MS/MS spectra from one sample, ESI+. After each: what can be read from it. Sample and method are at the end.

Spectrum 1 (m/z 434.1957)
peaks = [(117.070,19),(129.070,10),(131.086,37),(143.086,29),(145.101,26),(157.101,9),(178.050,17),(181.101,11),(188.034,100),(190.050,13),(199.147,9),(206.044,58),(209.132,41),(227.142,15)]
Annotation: The ion is C26H28NO5+. (p = 0.99). RT 318 s.
Peak assignments: m/z 117.070 C9H9+; m/z 129.070 C10H9+; m/z 131.086 C10H11+; m/z 143.086 C11H11+; m/z 145.101 C11H13+; m/z 157.101 C12H13+; m/z 178.050 C9H8NO3+; m/z 181.101 C14H13+; m/z 188.034 C10H6NO3+; m/z 190.050 C10H8NO3+; m/z 199.147 C15H19+; m/z 206.044 C10H8NO4+; m/z 209.132 C16H17+; m/z 227.142 C16H19O+

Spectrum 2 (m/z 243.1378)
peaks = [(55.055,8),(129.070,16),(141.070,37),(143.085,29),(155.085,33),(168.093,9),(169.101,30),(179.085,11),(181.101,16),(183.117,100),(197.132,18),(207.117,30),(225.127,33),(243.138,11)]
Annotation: The ion is C16H19O2+. (p = 1.00). RT 318 s.
Ranked candidates: 6-[2-[(E)-3-hydroxybut-1-enyl]phenyl]hex-5-enoic acid, CC(O)C=Cc1ccccc1C=CCCCC(=O)O as [M+H-H2O]+, p=0.21; O=C1CCC2(O1)C1CCC2Cc2ccccc2C1 as [M+H]+, p=0.04; O=C(O)CCC1(O)C2CCC1Cc1ccccc1C2 as [M+H-H2O]+, p=0.03; other, p=0.72
Peak assignments: m/z 55.055 C4H7+; m/z 129.070 C10H9+; m/z 141.070 C11H9+; m/z 143.085 C11H11+; m/z 155.085 C12H11+; m/z 169.101 C13H13+; m/z 179.085 C14H11+; m/z 181.101 C14H13+; m/z 183.117 C14H15+; m/z 197.132 C15H17+; m/z 207.117 C16H15+; m/z 225.127 C16H17O+; m/z 243.138 C16H19O2+ precursor

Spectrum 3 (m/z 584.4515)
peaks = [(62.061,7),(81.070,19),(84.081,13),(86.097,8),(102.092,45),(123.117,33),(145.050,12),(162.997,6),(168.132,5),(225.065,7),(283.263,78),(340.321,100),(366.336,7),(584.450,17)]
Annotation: Ion C33H62NO7+, likely [M+H]+ of C33H61NO7; structure open. Likely class: Fatty Acyls. (p = 0.91). RT 320 s.
Ranked candidates for C33H61NO7 [M+H]+: CCCCCCCCCCCCCCCC(=O)OCCN1C(C)(C)CC(OC(=O)CCC(=O)OCCO)CC1(C)C (in silico), p=0.19; other, p=0.81
Peak assignments: m/z 62.061 C2H8NO+; m/z 81.070 C6H9+; m/z 84.081 C5H10N+; m/z 86.097 C5H12N+; m/z 102.092 C5H12NO+; m/z 123.117 C9H15+; m/z 145.050 C6H9O4+; m/z 283.263 C18H35O2+; m/z 340.321 C21H42NO2+; m/z 366.336 C23H44NO2+; m/z 584.450 C33H62NO7+ precursor

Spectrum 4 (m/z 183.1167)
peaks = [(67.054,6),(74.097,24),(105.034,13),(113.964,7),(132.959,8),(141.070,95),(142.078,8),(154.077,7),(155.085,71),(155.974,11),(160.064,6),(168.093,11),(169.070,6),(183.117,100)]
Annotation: The ion is C14H15+. (p = 1.00). RT 321 s.
Peak assignments: m/z 67.054 C5H7+; m/z 141.070 C11H9+; m/z 155.085 C12H11+; m/z 168.093 C13H12+•; m/z 183.117 C14H15+ precursor

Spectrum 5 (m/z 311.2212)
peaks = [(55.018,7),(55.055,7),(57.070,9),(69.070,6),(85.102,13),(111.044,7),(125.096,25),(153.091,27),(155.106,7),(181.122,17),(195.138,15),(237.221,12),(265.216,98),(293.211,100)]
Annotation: Ion C18H31O4+, likely [M+H]+ of C18H30O4; structure open. (p = 0.98). RT 321 s.
Peak assignments: m/z 55.018 C3H3O+; m/z 55.055 C4H7+; m/z 57.070 C4H9+; m/z 69.070 C5H9+; m/z 85.102 C6H13+; m/z 111.044 C6H7O2+; m/z 125.096 C8H13O+; m/z 153.091 C9H13O2+; m/z 155.106 C9H15O2+; m/z 181.122 C11H17O2+; m/z 195.138 C12H19O2+; m/z 237.221 C16H29O+; m/z 265.216 C17H29O2+; m/z 293.211 C18H29O3+

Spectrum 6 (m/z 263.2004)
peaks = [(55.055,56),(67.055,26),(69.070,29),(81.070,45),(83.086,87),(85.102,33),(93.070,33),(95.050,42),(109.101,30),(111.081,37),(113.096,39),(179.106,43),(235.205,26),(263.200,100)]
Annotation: The ion is C17H27O2+. (p = 1.00). RT 324 s.
Peak assignments: m/z 55.055 C4H7+; m/z 67.055 C5H7+; m/z 69.070 C5H9+; m/z 81.070 C6H9+; m/z 83.086 C6H11+; m/z 85.102 C6H13+; m/z 93.070 C7H9+; m/z 95.050 C6H7O+; m/z 109.101 C8H13+; m/z 111.081 C7H11O+; m/z 113.096 C7H13O+; m/z 179.106 C11H15O2+; m/z 235.205 C16H27O+; m/z 263.200 C17H27O2+ precursor

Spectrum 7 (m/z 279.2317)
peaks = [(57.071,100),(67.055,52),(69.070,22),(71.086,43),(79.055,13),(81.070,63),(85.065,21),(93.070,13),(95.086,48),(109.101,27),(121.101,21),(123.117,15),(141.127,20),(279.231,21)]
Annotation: The ion is C18H31O2+. (p = 1.00). RT 324 s.
Peak assignments: m/z 57.071 C4H9+; m/z 67.055 C5H7+; m/z 69.070 C5H9+; m/z 71.086 C5H11+; m/z 79.055 C6H7+; m/z 81.070 C6H9+; m/z 85.065 C5H9O+; m/z 93.070 C7H9+; m/z 95.086 C7H11+; m/z 109.101 C8H13+; m/z 121.101 C9H13+; m/z 123.117 C9H15+; m/z 141.127 C9H17O+; m/z 279.231 C18H31O2+ precursor

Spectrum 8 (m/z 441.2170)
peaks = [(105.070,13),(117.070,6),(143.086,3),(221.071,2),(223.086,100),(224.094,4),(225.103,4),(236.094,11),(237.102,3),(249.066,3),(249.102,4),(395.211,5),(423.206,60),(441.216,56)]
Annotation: Ion C28H29N2O3+, likely [M+H]+ of C28H28N2O3; structure open. (p = 0.77). RT 325 s.
Peak assignments: m/z 105.070 C8H9+; m/z 117.070 C9H9+; m/z 223.086 C14H11N2O+; m/z 236.094 C15H12N2O+•; m/z 249.102 C16H13N2O+; m/z 395.211 C27H27N2O+; m/z 423.206 C28H27N2O2+; m/z 441.216 C28H29N2O3+ precursor

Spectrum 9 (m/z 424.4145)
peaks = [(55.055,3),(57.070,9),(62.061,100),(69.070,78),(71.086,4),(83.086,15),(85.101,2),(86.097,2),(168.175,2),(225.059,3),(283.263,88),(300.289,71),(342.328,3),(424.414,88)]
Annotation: Ion C27H54NO2+, likely [M+H]+ of C27H53NO2; structure open. Likely class: Fatty Acyls. (p = 0.95). RT 326 s.
Ranked candidates for C27H53NO2 [M+H]+: CCCCCCCCCCCCCCCC(=O)OCCN1C(C)(C)CCCC1(C)C (in silico), p=0.19; other, p=0.81
Peak assignments: m/z 57.070 C4H9+; m/z 62.061 C2H8NO+; m/z 69.070 C5H9+; m/z 83.086 C6H11+; m/z 283.263 C18H35O2+; m/z 300.289 C18H38NO2+; m/z 424.414 C27H54NO2+ precursor

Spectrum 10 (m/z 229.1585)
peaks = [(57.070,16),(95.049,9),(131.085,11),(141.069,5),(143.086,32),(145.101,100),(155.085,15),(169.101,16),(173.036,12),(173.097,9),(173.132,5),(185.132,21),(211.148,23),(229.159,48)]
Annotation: The ion is C16H21O+. (p = 1.00). RT 326 s.
Peak assignments: m/z 57.070 C4H9+; m/z 95.049 C6H7O+; m/z 131.085 C10H11+; m/z 141.069 C11H9+; m/z 143.086 C11H11+; m/z 145.101 C11H13+; m/z 155.085 C12H11+; m/z 169.101 C13H13+; m/z 173.097 C12H13O+; m/z 173.132 C13H17+; m/z 185.132 C14H17+; m/z 211.148 C16H19+; m/z 229.159 C16H21O+ precursor

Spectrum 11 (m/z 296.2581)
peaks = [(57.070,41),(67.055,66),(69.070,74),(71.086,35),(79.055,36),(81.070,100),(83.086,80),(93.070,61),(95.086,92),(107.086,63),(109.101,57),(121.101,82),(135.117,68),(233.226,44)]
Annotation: The ion is C18H34NO2+. (p = 1.00). RT 328 s.
Peak assignments: m/z 57.070 C4H9+; m/z 67.055 C5H7+; m/z 69.070 C5H9+; m/z 71.086 C5H11+; m/z 79.055 C6H7+; m/z 81.070 C6H9+; m/z 83.086 C6H11+; m/z 93.070 C7H9+; m/z 95.086 C7H11+; m/z 107.086 C8H11+; m/z 109.101 C8H13+; m/z 121.101 C9H13+; m/z 135.117 C10H15+; m/z 233.226 C17H29+

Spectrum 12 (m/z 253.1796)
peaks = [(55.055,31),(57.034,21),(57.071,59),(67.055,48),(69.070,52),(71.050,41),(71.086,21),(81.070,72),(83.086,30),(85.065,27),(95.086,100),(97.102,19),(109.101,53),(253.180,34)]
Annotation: Ion C15H25O3+, likely [M+H]+ of C15H24O3; structure open. (p = 0.91). RT 329 s.
Peak assignments: m/z 55.055 C4H7+; m/z 57.034 C3H5O+; m/z 57.071 C4H9+; m/z 67.055 C5H7+; m/z 69.070 C5H9+; m/z 71.050 C4H7O+; m/z 71.086 C5H11+; m/z 81.070 C6H9+; m/z 83.086 C6H11+; m/z 85.065 C5H9O+; m/z 95.086 C7H11+; m/z 97.102 C7H13+; m/z 109.101 C8H13+; m/z 253.180 C15H25O3+ precursor

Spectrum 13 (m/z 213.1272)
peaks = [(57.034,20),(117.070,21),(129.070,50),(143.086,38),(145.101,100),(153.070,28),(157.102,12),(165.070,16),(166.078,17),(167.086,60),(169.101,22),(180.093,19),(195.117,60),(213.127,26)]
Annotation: The ion is C15H17O+. (p = 1.00). RT 329 s.
Peak assignments: m/z 57.034 C3H5O+; m/z 117.070 C9H9+; m/z 129.070 C10H9+; m/z 143.086 C11H11+; m/z 145.101 C11H13+; m/z 153.070 C12H9+; m/z 157.102 C12H13+; m/z 165.070 C13H9+; m/z 166.078 C13H10+•; m/z 167.086 C13H11+; m/z 169.101 C13H13+; m/z 180.093 C14H12+•; m/z 195.117 C15H15+; m/z 213.127 C15H17O+ precursor

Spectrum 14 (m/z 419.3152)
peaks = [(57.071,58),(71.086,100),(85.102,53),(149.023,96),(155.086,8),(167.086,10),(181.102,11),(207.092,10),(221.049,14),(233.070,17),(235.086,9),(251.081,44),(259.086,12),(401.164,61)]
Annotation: Ion C26H43O4+, likely [M+H]+ of C26H42O4; structure open. Likely class: Benzene and substituted derivatives. (p = 0.92). RT 329 s.
Ranked candidates for C26H42O4 [M+H]+: Maxacalcitol, C=C1C(=CC=C2CCCC3(C)C2CCC3C(C)OCCC(C)(C)O)CC(O)CC1O, p=0.29; Diisononyl phthalate, CC(C)CCCCCCOC(=O)c1ccccc1C(=O)OCCCCCCC(C)C, p=0.09; Octyl decyl phthalate, CCCCCCCCCCOC(=O)c1ccccc1C(=O)OCCCCCCCC, p=0.08; other, p=0.54
Peak assignments: m/z 57.071 C4H9+; m/z 71.086 C5H11+; m/z 85.102 C6H13+; m/z 149.023 C8H5O3+; m/z 155.086 C12H11+; m/z 167.086 C13H11+; m/z 181.102 C14H13+

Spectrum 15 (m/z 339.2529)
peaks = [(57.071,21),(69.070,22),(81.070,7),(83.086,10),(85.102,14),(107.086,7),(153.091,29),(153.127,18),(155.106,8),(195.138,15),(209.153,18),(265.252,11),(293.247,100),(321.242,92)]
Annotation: Ion C20H35O4+, likely [M+H]+ of C20H34O4; structure open. (p = 0.99). RT 329 s.
Peak assignments: m/z 57.071 C4H9+; m/z 69.070 C5H9+; m/z 81.070 C6H9+; m/z 83.086 C6H11+; m/z 85.102 C6H13+; m/z 107.086 C8H11+; m/z 153.091 C9H13O2+; m/z 153.127 C10H17O+; m/z 155.106 C9H15O2+; m/z 195.138 C12H19O2+; m/z 209.153 C13H21O2+; m/z 265.252 C18H33O+; m/z 293.247 C19H33O2+; m/z 321.242 C20H33O3+

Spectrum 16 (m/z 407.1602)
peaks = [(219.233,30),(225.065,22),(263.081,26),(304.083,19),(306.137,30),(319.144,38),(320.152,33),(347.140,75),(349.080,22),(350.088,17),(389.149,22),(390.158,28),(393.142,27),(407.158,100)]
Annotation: The ion is C23H23N2O5+. (p = 0.97). RT 330 s.
Peak assignments: m/z 263.081 C16H11N2O2+; m/z 306.137 C19H18N2O2+•; m/z 319.144 C20H19N2O2+; m/z 320.152 C20H20N2O2+•; m/z 347.140 C21H19N2O3+; m/z 389.149 C23H21N2O4+; m/z 390.158 C23H22N2O4+•; m/z 407.158 C23H23N2O5+ precursor

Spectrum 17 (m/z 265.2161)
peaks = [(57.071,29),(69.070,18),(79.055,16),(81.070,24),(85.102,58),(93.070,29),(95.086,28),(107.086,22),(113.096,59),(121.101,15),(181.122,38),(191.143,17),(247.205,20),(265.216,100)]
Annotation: The ion is C17H29O2+. (p = 0.99). RT 330 s.
Peak assignments: m/z 57.071 C4H9+; m/z 69.070 C5H9+; m/z 79.055 C6H7+; m/z 81.070 C6H9+; m/z 85.102 C6H13+; m/z 93.070 C7H9+; m/z 95.086 C7H11+; m/z 107.086 C8H11+; m/z 113.096 C7H13O+; m/z 121.101 C9H13+; m/z 181.122 C11H17O2+; m/z 191.143 C13H19O+; m/z 247.205 C17H27O+; m/z 265.216 C17H29O2+ precursor

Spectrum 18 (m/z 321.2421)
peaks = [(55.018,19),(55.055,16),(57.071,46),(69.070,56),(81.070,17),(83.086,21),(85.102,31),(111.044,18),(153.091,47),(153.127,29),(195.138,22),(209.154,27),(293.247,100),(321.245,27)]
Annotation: The ion is C20H33O3+. (p = 1.00). RT 331 s.
Peak assignments: m/z 55.018 C3H3O+; m/z 55.055 C4H7+; m/z 57.071 C4H9+; m/z 69.070 C5H9+; m/z 81.070 C6H9+; m/z 83.086 C6H11+; m/z 85.102 C6H13+; m/z 111.044 C6H7O2+; m/z 153.091 C9H13O2+; m/z 153.127 C10H17O+; m/z 195.138 C12H19O2+; m/z 209.154 C13H21O2+; m/z 293.247 C19H33O2+; m/z 321.245 C20H33O3+ precursor

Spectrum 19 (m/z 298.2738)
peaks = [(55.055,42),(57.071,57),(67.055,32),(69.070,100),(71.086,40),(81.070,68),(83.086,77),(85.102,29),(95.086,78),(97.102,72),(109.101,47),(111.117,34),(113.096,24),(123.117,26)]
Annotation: The ion is C18H36NO2+. (p = 1.00). RT 331 s.
Peak assignments: m/z 55.055 C4H7+; m/z 57.071 C4H9+; m/z 67.055 C5H7+; m/z 69.070 C5H9+; m/z 71.086 C5H11+; m/z 81.070 C6H9+; m/z 83.086 C6H11+; m/z 85.102 C6H13+; m/z 95.086 C7H11+; m/z 97.102 C7H13+; m/z 109.101 C8H13+; m/z 111.117 C8H15+; m/z 113.096 C7H13O+; m/z 123.117 C9H15+

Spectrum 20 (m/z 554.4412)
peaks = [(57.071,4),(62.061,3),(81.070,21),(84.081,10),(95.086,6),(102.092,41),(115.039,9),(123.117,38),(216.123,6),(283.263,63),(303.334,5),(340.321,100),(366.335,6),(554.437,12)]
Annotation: The ion is C32H60NO6+. (p = 0.96). RT 331 s.
Peak assignments: m/z 57.071 C4H9+; m/z 81.070 C6H9+; m/z 84.081 C5H10N+; m/z 95.086 C7H11+; m/z 102.092 C5H12NO+; m/z 115.039 C5H7O3+; m/z 123.117 C9H15+; m/z 216.123 C10H18NO4+; m/z 283.263 C18H35O2+; m/z 340.321 C21H42NO2+; m/z 554.437 C32H60NO6+ precursor

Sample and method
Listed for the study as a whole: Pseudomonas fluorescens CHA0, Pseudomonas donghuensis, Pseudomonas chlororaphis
Acquired on: Q Exactive HF
Preparation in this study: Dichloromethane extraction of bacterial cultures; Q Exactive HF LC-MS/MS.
Extract: dichloromethane
Study: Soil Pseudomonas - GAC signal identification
